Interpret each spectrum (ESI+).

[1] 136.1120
63.0267 -> 44 | 73.0287 -> 61 | 91.0542 -> 999 (C7H7+) | 92.0575 -> 45 | 136.1121 -> 197 (C9H14N+ (precursor))
Call: Ion formula C9H14N+; adduct and structure open. Confidence 1.00. It comes off at 0.6 min.

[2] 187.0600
55.9348 -> 41 | 67.0182 -> 127 (C4H3O+) | 99.0077 -> 41 (C4H3O3+) | 127.0390 -> 999 (C6H7O3+) | 141.0547 -> 49 (C7H9O3+) | 142.0863 -> 52 | 163.9403 -> 50 | 169.0495 -> 211 (C8H9O4+)
Call: Likely formula C8H10O5 ([M+H]+, ion C8H11O5+). Confidence 0.91. It comes off at 0.6 min.
Candidates for C8H10O5 [M+H]+, with the chance of each: methyl 2-(3-methoxy-5-oxo-2H-furan-2-yl)acetate, COC(=O)CC1OC(=O)C=C1OC 0.17; Kjellmanianone, COC(=O)C1(O)CC(OC)=CC1=O 0.10; COC(=O)C1CC(OC)=CC(=O)O1 (in silico) 0.04; methyl 2-(4-hydroxy-3-methyl-5-oxo-2H-furan-2-yl)acetate, COC(=O)CC1OC(=O)C(O)=C1C 0.04; something else 0.65

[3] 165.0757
57.0340 -> 205 (C3H5O+) | 61.0288 -> 181 (C2H5O2+) | 69.0338 -> 999 (C4H5O+) | 81.0336 -> 108 (C5H5O+) | 83.0493 -> 308 (C5H7O+) | 85.0285 -> 397 (C4H5O2+) | 99.0441 -> 225 (C5H7O2+) | 100.0244 -> 161 | 111.0440 -> 221 (C6H7O2+) | 120.0807 -> 146 | 129.0546 -> 155 (C6H9O3+) | 141.9785 -> 196 | 147.0654 -> 183 (C6H11O4+) | 165.0762 -> 183 (C6H13O5+ (precursor))
Call: Formula C6H14O6, ion [M+H-H2O]+. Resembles Mannitol (OCC(O)C(O)C(O)C(O)CO) but not peak for peak; possibly an isomer. Compound class: Organic oxygen compounds / Organooxygen compounds. It comes off at 0.6 min.

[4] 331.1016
86.0966 -> 275 | 139.0390 -> 153 (C7H7O3+) | 163.0392 -> 176 (C9H7O3+) | 165.0547 -> 173 (C9H9O3+) | 179.0339 -> 999 (C9H7O4+) | 193.0498 -> 217 (C10H9O4+) | 221.0451 -> 206 (C11H9O5+) | 233.0436 -> 258 (C12H9O5+) | 235.0600 -> 771 (C12H11O5+) | 251.0550 -> 453 (C12H11O6+) | 263.0546 -> 440 (C13H11O6+) | 281.0648 -> 659 (C13H13O7+) | 299.0746 -> 565 (C13H15O8+) | 331.1024 -> 183 (C14H19O9+ (precursor))
Call: Formula only (level 4): C14H18O9, [M+H]+. It comes off at 0.7 min.

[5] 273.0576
84.9599 -> 133 | 127.0392 -> 40 (C6H7O3+) | 128.1071 -> 222 | 153.0159 -> 251 (C5H6NaO4+) | 192.9115 -> 43 | 211.0584 -> 55 (C8H12NaO5+) | 222.9388 -> 93 | 227.0531 -> 56 (C8H12NaO6+) | 232.9265 -> 158 | 241.0320 -> 999 (C8H10NaO7+) | 250.9367 -> 114 | 255.1489 -> 92 | 273.0569 -> 164 (C9H14NaO8+ (precursor))
Call: Likely formula C9H14O8 ([M+Na]+, ion C9H14NaO8+). Confidence 0.96. It comes off at 0.7 min.

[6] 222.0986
73.0289 -> 61 (C3H5O2+) | 84.9601 -> 40 | 161.0828 -> 44 (C8H9N4+) | 176.1070 -> 74 | 177.0777 -> 57 (C8H9N4O+) | 204.0880 -> 999 (C9H10N5O+) | 205.0727 -> 101 (C9H9N4O2+) | 222.0977 -> 337 (C9H12N5O2+ (precursor))
Call: Likely formula C9H11N5O2 ([M+H]+, ion C9H12N5O2+). Confidence 0.92. It comes off at 0.7 min.

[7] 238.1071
84.9597 -> 52 | 89.0597 -> 143 (C4H9O2+) | 120.0809 -> 95 (C8H10N+) | 132.0808 -> 445 (C9H10N+) | 133.0856 -> 70 | 135.0802 -> 42 (C9H11O+) | 166.0861 -> 110 (C9H12NO2+) | 192.0657 -> 109 (C10H10NO3+) | 192.1019 -> 999 (C11H14NO2+) | 193.1051 -> 46
Call: Likely formula C12H15NO4 ([M+H]+, ion C12H16NO4+). Class: Carboxylic acids and derivatives. Confidence 0.96. It comes off at 0.9 min.
Candidates for C12H15NO4 [M+H]+, with the chance of each: 2-[(2-methoxyacetyl)amino]-3-phenylpropanoic acid, COCC(=O)NC(Cc1ccccc1)C(=O)O 0.30; 2-(2-carboxyethylamino)-3-phenylpropanoic acid, O=C(O)CCNC(Cc1ccccc1)C(=O)O (in silico) 0.03; something else 0.67

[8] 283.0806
89.0598 -> 466 (C4H9O2+) | 133.0860 -> 178 | 149.0607 -> 61 (C9H9O2+) | 153.0550 -> 149 (C8H9O3+) | 177.0553 -> 134 (C10H9O3+) | 181.0498 -> 63 (C9H9O4+) | 195.0653 -> 370 (C10H11O4+) | 205.0500 -> 140 (C11H9O4+) | 223.0603 -> 999 (C11H11O5+) | 239.1501 -> 70 | 241.0716 -> 89 (C11H13O6+) | 283.0810 -> 87 (C13H15O7+ (precursor))
Call: Ion formula C13H15O7+; adduct and structure open. Confidence 1.00. It comes off at 1.0 min.

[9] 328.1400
70.0657 -> 139 | 89.0597 -> 458 (C4H9O2+) | 133.0860 -> 215 (C6H13O3+) | 153.0549 -> 49 (C8H9O3+) | 177.0551 -> 57 (C10H9O3+) | 179.0817 -> 58 | 180.0664 -> 69 (C9H10NO3+) | 195.0656 -> 200 (C10H11O4+) | 205.0504 -> 144 | 223.0604 -> 999 (C11H11O5+) | 241.0721 -> 114 | 283.0815 -> 463 (C13H15O7+) | 283.1756 -> 228 | 284.0844 -> 54
Call: Likely formula C15H18O7 ([M+NH4]+, ion C15H22NO7+). Confidence 0.95. It comes off at 1.1 min.

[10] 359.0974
86.0966 -> 89 | 181.0132 -> 172 (C8H5O5+) | 195.0283 -> 90 (C9H7O5+) | 205.0493 -> 276 (C11H9O4+) | 219.0655 -> 185 (C12H11O4+) | 221.0455 -> 175 (C11H9O5+) | 231.0293 -> 91 (C12H7O5+) | 233.0443 -> 999 (C12H9O5+) | 247.0602 -> 270 (C13H11O5+) | 249.0395 -> 212 (C12H9O6+) | 263.0558 -> 135 (C13H11O6+) | 277.0344 -> 153 (C13H9O7+) | 309.0603 -> 473 (C14H13O8+) | 327.0701 -> 168 (C14H15O9+)
Call: Likely formula C15H18O10 ([M+H]+, ion C15H19O10+). Confidence 0.78. It comes off at 1.1 min.
Candidates for C15H18O10 [M+H]+, with the chance of each: COC(=O)CC1(O)C2C(OC)=CC(=O)C1(O)CC(=O)C2(O)C(=O)OC 0.26; something else 0.74

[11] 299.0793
61.0111 -> 720 (C2H5S+) | 75.0265 -> 552 (C3H7S+) | 87.0441 -> 263 | 97.0285 -> 336 (C5H5O2+) | 103.0212 -> 127 (C4H7OS+) | 113.0233 -> 123 | 129.0179 -> 126 | 137.0453 -> 230 (C5H5N4O+) | 145.0317 -> 687 (C6H9O2S+) | 157.0135 -> 207 | 163.0424 -> 999 (C6H11O3S+) | 173.0451 -> 390 | 217.0348 -> 385 | 223.0604 -> 117
Call: [M+H]+ of C11H14N4O4S. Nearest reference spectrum 5'-Methylthioinosine, CSCC1OC(n2cnc3c(=O)nc[nH]c32)C(O)C1O; the fit is partial, so an isomer is as likely. Class: Nucleosides, nucleotides, and analogues > 5-deoxyribonucleosides. It comes off at 1.3 min.

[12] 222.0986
153.0542 -> 61 | 163.0394 -> 41 | 165.0646 -> 999 (C6H7N5O+•) | 166.0722 -> 131 (C6H8N5O+) | 195.0655 -> 69 | 222.0975 -> 410 (C9H12N5O2+ (precursor))
Call: Likely formula C9H11N5O2 ([M+H]+, ion C9H12N5O2+). Class: Pteridines and derivatives. Confidence 0.93. It comes off at 1.3 min.
Candidates, with the chance of each: Isosepiapterin, CCC(=O)C1=Nc2c([nH]c(N)nc2=O)NC1 as [M+H]+ 0.30; Dihydrobiopterin, CC(O)C(O)C1=Nc2c([nH]c(N)nc2=O)NC1 as [M+H-H2O]+ 0.07; something else 0.63

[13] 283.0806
89.0597 -> 156 (C4H9O2+) | 125.0594 -> 63 (C7H9O2+) | 133.0859 -> 87 | 149.0592 -> 51 (C9H9O2+) | 153.0546 -> 165 (C8H9O3+) | 163.0393 -> 56 (C9H7O3+) | 177.0546 -> 141 (C10H9O3+) | 181.0491 -> 72 (C9H9O4+) | 195.0652 -> 376 (C10H11O4+) | 205.0498 -> 193 (C11H9O4+) | 223.0602 -> 999 (C11H11O5+) | 224.0636 -> 53 | 241.0706 -> 135 (C11H13O6+) | 283.0810 -> 85 (C13H15O7+ (precursor))
Call: Ion formula C13H15O7+; adduct and structure open. Confidence 1.00. It comes off at 1.4 min.

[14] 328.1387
89.0597 -> 168 (C4H9O2+) | 133.0859 -> 88 (C6H13O3+) | 153.0546 -> 68 (C8H9O3+) | 177.0544 -> 66 (C10H9O3+) | 195.0653 -> 184 (C10H11O4+) | 205.0496 -> 160 | 223.0602 -> 999 (C11H11O5+) | 224.0636 -> 65 | 237.0756 -> 66 (C12H13O5+) | 241.0706 -> 120 (C11H13O6+) | 265.0701 -> 41 (C13H13O6+) | 283.0807 -> 476 (C13H15O7+) | 283.1747 -> 56
Call: Likely formula C15H18O7 ([M+NH4]+, ion C15H22NO7+). Confidence 0.97. It comes off at 1.4 min.

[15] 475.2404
72.0811 -> 235 (C4H10N+) | 86.0965 -> 999 (C5H12N+) | 148.0608 -> 125 (C5H10NO4+) | 187.1080 -> 385 (C8H15N2O3+) | 201.1253 -> 43 | 215.1030 -> 290 (C9H15N2O4+) | 229.1176 -> 46 (C10H17N2O4+) | 261.1444 -> 307 (C11H21N2O5+) | 395.2938 -> 41 | 454.4024 -> 44
Call: Likely formula C20H34N4O9 ([M+H]+, ion C20H35N4O9+). Class: Polypeptides. Confidence 0.94. It comes off at 1.5 min.

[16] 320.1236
99.0553 -> 55 (C4H7N2O+) | 130.0652 -> 999 (C9H8N+) | 145.0608 -> 165 (C5H9N2O3+) | 146.0453 -> 115 (C5H8NO4+) | 158.0600 -> 92 (C10H8NO+) | 163.0715 -> 158 (C5H11N2O4+) | 188.0708 -> 186 (C11H10NO2+) | 205.0982 -> 47 (C11H13N2O2+) | 302.1134 -> 77 (C15H16N3O4+)
Call: Likely formula C15H17N3O5 ([M+H]+, ion C15H18N3O5+). Class: Carboxylic acids and derivatives. Confidence 0.98. It comes off at 1.6 min.

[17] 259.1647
57.0704 -> 376 | 84.0809 -> 999 (C5H10N+) | 84.9596 -> 61 | 85.0650 -> 89 (C5H9O+) | 86.0964 -> 230 (C5H12N+) | 101.1071 -> 82 (C5H13N2+) | 112.0753 -> 197 (C6H10NO+) | 129.1024 -> 583 (C6H13N2O+) | 130.0862 -> 507 (C6H12NO2+) | 147.1131 -> 107 (C6H15N2O2+) | 172.9422 -> 103 | 181.0504 -> 120 | 196.1324 -> 70 (C11H18NO2+) | 259.1648 -> 713 (C12H23N2O4+ (precursor))
Call: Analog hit: Lys-C4:0 | CCCC(=O)NC(CCCCN)C(=O)O | [M+H]+ | delta +42.0106 | +C2H2O. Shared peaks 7, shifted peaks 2. Likely C12H22N2O4, observed as [M+H]+. The formula is firmer than the structure. It comes off at 1.7 min.

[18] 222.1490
58.0657 -> 55 (C3H8N+) | 68.0499 -> 81 (C4H6N+) | 73.0288 -> 75 (C3H5O2+) | 99.0441 -> 63 (C5H7O2+) | 106.0653 -> 87 (C7H8N+) | 108.0808 -> 172 (C7H10N+) | 119.0493 -> 28 (C8H7O+) | 122.0964 -> 85 (C8H12N+) | 150.0914 -> 349 (C9H12NO+) | 163.0757 -> 109 (C10H11O2+) | 179.1066 -> 85 (C11H15O2+) | 194.1541 -> 77 (C12H20NO+) | 204.1382 -> 65 (C13H18NO+) | 222.1490 -> 999 (C13H20NO2+ (precursor))
Call: Best ion formula, uncertain: C13H20NO2+. Confidence 0.59. It comes off at 1.7 min.

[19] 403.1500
86.0965 -> 60 (C5H12N+) | 235.0754 -> 169 (C16H11O2+) | 252.1018 -> 999 (C16H14NO2+) | 253.1050 -> 85 | 281.0802 -> 225 (C17H13O4+) | 294.1120 -> 426 (C18H16NO3+) | 297.1230 -> 186 (C17H17N2O3+) | 298.1064 -> 467 (C17H16NO4+) | 322.1057 -> 69 (C19H16NO4+) | 340.1181 -> 434 (C19H18NO5+) | 343.1307 -> 60 (C18H19N2O5+) | 357.1428 -> 61 (C19H21N2O5+) | 385.1394 -> 59 (C20H21N2O6+) | 403.1516 -> 84 (C20H23N2O7+ (precursor))
Call: Best ion formula, uncertain: C20H23N2O7+. Confidence 0.69. It comes off at 1.7 min.
Candidates for C20H22N2O7 [M+H]+, with the chance of each: CC(=O)NC(Cc1ccc(O)c(-c2cc(CC(N)C(=O)O)ccc2O)c1)C(=O)O (in silico) 0.12; something else 0.88

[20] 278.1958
80.9481 -> 79 | 91.0542 -> 64 (C7H7+) | 101.0595 -> 192 (C5H9O2+) | 111.0442 -> 269 (C6H7O2+) | 115.0752 -> 134 (C6H11O2+) | 119.0853 -> 154 (C9H11+) | 129.0546 -> 999 (C6H9O3+) | 143.0702 -> 178 (C7H11O3+) | 147.0651 -> 180 (C6H11O4+) | 147.0801 -> 264 (C10H11O+) | 161.0807 -> 476 (C7H13O4+) | 165.0911 -> 225 (C10H13O2+) | 183.1012 -> 171 (C10H15O3+) | 215.1273 -> 317 (C11H19O4+)
Call: Likely formula C13H24O5 ([M+NH4]+, ion C13H28NO5+). Confidence 0.96. It comes off at 1.7 min.

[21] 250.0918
85.0648 -> 90 (C5H9O+) | 97.0284 -> 83 (C5H5O2+) | 111.0441 -> 86 (C6H7O2+) | 143.0704 -> 113 (C7H11O3+) | 157.0498 -> 111 (C7H9O4+) | 171.0652 -> 999 (C8H11O4+)
Call: Likely formula C9H12O7 ([M+NH4]+, ion C9H16NO7+). Confidence 0.99. It comes off at 1.8 min.

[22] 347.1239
138.0551 -> 118 (C7H8NO2+) | 164.0706 -> 143 (C9H10NO2+) | 166.0497 -> 140 (C8H8NO3+) | 182.0812 -> 129 (C9H12NO3+) | 208.0607 -> 128 (C10H10NO4+) | 226.0863 -> 203 (C14H12NO2+) | 240.1013 -> 112 (C15H14NO2+) | 241.0968 -> 217 (C14H13N2O2+) | 268.0963 -> 154 (C16H14NO3+) | 284.0910 -> 220 (C16H14NO4+) | 287.1021 -> 260 (C15H15N2O4+) | 301.1181 -> 239 (C16H17N2O4+) | 319.1286 -> 112 (C16H19N2O5+) | 347.1238 -> 999 (C17H19N2O6+ (precursor))
Call: Likely formula C17H18N2O6 ([M+H]+, ion C17H19N2O6+). Confidence 0.81. It comes off at 1.8 min.

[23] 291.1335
136.0614 -> 458 (C4H10NO4+) | 138.0913 -> 132 (C8H12NO+) | 154.0500 -> 288 (C7H8NO3+) | 169.0612 -> 90 (C7H9N2O3+) | 181.0491 -> 556 (C9H9O4+) | 213.0764 -> 115 | 228.1030 -> 415 (C14H14NO2+) | 242.1039 -> 133 (C14H14N2O2+•) | 243.1125 -> 96 (C14H15N2O2+) | 244.1202 -> 126 (C14H16N2O2+•) | 245.1282 -> 406 (C14H17N2O2+) | 246.1121 -> 109 (C14H16NO3+) | 273.1230 -> 327 (C15H17N2O3+) | 291.1332 -> 999 (C15H19N2O4+ (precursor))
Call: Ion formula C15H19N2O4+; adduct and structure open. Confidence 0.98. It comes off at 1.8 min.

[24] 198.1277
72.0810 -> 205 (C4H10N+) | 74.0968 -> 84 | 74.9311 -> 56 | 91.0542 -> 999 (C7H7+) | 106.0653 -> 46 (C7H8N+) | 133.9678 -> 44 | 136.0756 -> 73 | 155.1261 -> 128 | 181.1008 -> 64 (C14H13+) | 198.1278 -> 133 (C14H16N+ (precursor))
Call: Ion formula C14H16N+; adduct and structure open. Class: Benzene and substituted derivatives. Confidence 1.00. It comes off at 2.1 min.

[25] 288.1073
85.0284 -> 86 (C4H5O2+) | 90.9767 -> 40 | 122.0601 -> 214 (C7H8NO+) | 150.0551 -> 385 (C8H8NO2+) | 154.0865 -> 43 (C8H12NO2+) | 156.1020 -> 99 (C8H14NO2+) | 168.0653 -> 159 (C8H10NO3+) | 182.0819 -> 139 (C9H12NO3+) | 184.0967 -> 43 (C9H14NO3+) | 196.0601 -> 41 (C9H10NO4+) | 210.0762 -> 924 (C10H12NO4+) | 228.0868 -> 999 (C10H14NO5+) | 288.1063 -> 182 (C12H18NO7+ (precursor))
Call: Ion formula C12H18NO7+; adduct and structure open. Class: Carboxylic acids and derivatives. Confidence 0.95. It comes off at 2.1 min.

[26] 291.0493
99.0440 -> 387 | 125.0232 -> 211 (C6H5O3+) | 127.0387 -> 190 (C6H7O3+) | 136.0616 -> 167 | 137.0461 -> 152 | 141.0185 -> 121 (C6H5O4+) | 165.0182 -> 613 (C8H5O4+) | 183.0287 -> 999 (C8H7O5+) | 231.0290 -> 107 (C12H7O5+) | 245.0443 -> 355 (C13H9O5+) | 247.0591 -> 141 (C13H11O5+) | 263.0549 -> 95 (C13H11O6+) | 273.0390 -> 383 (C14H9O6+) | 291.0493 -> 730 (C14H11O7+ (precursor))
Call: Likely formula C14H10O7 ([M+H]+, ion C14H11O7+). Confidence 0.74. It comes off at 2.1 min.

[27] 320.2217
93.0699 -> 63 (C7H9+) | 105.0699 -> 46 (C8H9+) | 128.1070 -> 242 (C7H14NO+) | 147.1169 -> 84 (C11H15+) | 157.1012 -> 117 (C12H13+) | 175.1117 -> 351 (C12H15O+) | 192.1385 -> 40 (C12H18NO+) | 302.2108 -> 999 (C19H28NO2+) | 303.2139 -> 115 | 320.2217 -> 136 (C19H30NO3+ (precursor))
Call: Likely formula C19H29NO3 ([M+H]+, ion C19H30NO3+). Confidence 0.87. It comes off at 2.2 min.

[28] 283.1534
89.0598 -> 741 (C4H9O2+) | 97.0649 -> 275 (C6H9O+) | 109.1013 -> 999 (C8H13+) | 113.0234 -> 305 (C5H5O3+) | 119.0856 -> 477 (C9H11+) | 133.0861 -> 233 (C6H13O3+) | 137.0958 -> 222 (C9H13O+) | 163.1114 -> 126 (C11H15O+) | 173.1326 -> 130 (C13H17+) | 209.0808 -> 491 (C11H13O4+) | 239.1498 -> 100 | 247.1327 -> 105 (C15H19O3+) | 265.1420 -> 196 | 283.1530 -> 178 (C15H23O5+ (precursor))
Call: Ion formula C15H23O5+; adduct and structure open. Class: Prenol lipids. Confidence 1.00. It comes off at 2.2 min.

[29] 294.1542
69.0338 -> 999 (C4H5O+) | 87.0441 -> 880 (C4H7O2+) | 105.0548 -> 291 (C4H9O3+) | 155.0704 -> 260 (C8H11O3+) | 173.0811 -> 316 (C8H13O4+) | 191.0916 -> 184 (C8H15O5+)
Call: Ion formula C12H24NO7+; adduct and structure open. Confidence 1.00. It comes off at 2.3 min.

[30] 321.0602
205.0495 -> 59 (C11H9O4+) | 233.0446 -> 80 (C12H9O5+) | 261.0390 -> 143 (C13H9O6+) | 279.0495 -> 695 (C13H11O7+) | 280.0529 -> 42 | 289.0337 -> 999 (C14H9O7+) | 290.0371 -> 85 | 302.2106 -> 64 | 321.0605 -> 53 (C15H13O8+ (precursor))
Call: Ion formula C15H13O8+; adduct and structure open. Confidence 0.98. It comes off at 2.3 min.

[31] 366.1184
261.0389 -> 80 (C13H9O6+) | 279.0496 -> 328 (C13H11O7+) | 289.0338 -> 999 (C14H9O7+) | 290.0377 -> 64 | 321.0602 -> 314 (C15H13O8+)
Call: Level 4: C17H20NO8+. It comes off at 2.3 min.

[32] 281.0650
128.1068 -> 71 | 220.0367 -> 117 (C11H8O5+•) | 239.0357 -> 20 | 248.0313 -> 383 (C12H8O6+•) | 248.0552 -> 18 | 249.0346 -> 20 | 266.0415 -> 316 (C12H10O7+•) | 267.0459 -> 17 | 281.0650 -> 999 (C13H13O7+ (precursor))
Call: Likely formula C13H12O7 ([M+H]+, ion C13H13O7+). Confidence 0.98. It comes off at 2.3 min.
Candidates for C13H12O7 [M+H]+, with the chance of each: Tricrozarin b, COC1=CC(=O)c2c(O)c(OC)c(OC)c(O)c2C1=O 0.24; something else 0.76

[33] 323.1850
69.0702 -> 549 (C5H9+) | 79.0545 -> 310 (C6H7+) | 81.0700 -> 583 (C6H9+) | 93.0700 -> 317 (C7H9+) | 107.0492 -> 570 (C7H7O+) | 109.0648 -> 916 (C7H9O+) | 117.0700 -> 248 (C9H9+) | 119.0859 -> 321 (C9H11+) | 121.0649 -> 247 (C8H9O+) | 135.0805 -> 999 (C9H11O+) | 161.0963 -> 305 (C11H13O+) | 163.0759 -> 383 (C10H11O2+) | 287.1643 -> 291 (C18H23O3+) | 305.1748 -> 248 (C18H25O4+)
Call: Ion formula C18H27O5+; adduct and structure open. Confidence 1.00. It comes off at 2.5 min.

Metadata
Source given for the study: environmental samples
Acquired on: Q Exactive
Study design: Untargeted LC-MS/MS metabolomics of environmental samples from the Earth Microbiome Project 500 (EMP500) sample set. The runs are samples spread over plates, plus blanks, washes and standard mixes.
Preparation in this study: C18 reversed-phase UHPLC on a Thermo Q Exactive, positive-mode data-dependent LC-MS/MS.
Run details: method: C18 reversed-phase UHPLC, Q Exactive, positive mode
Data set: EMP 500 Metabolomics
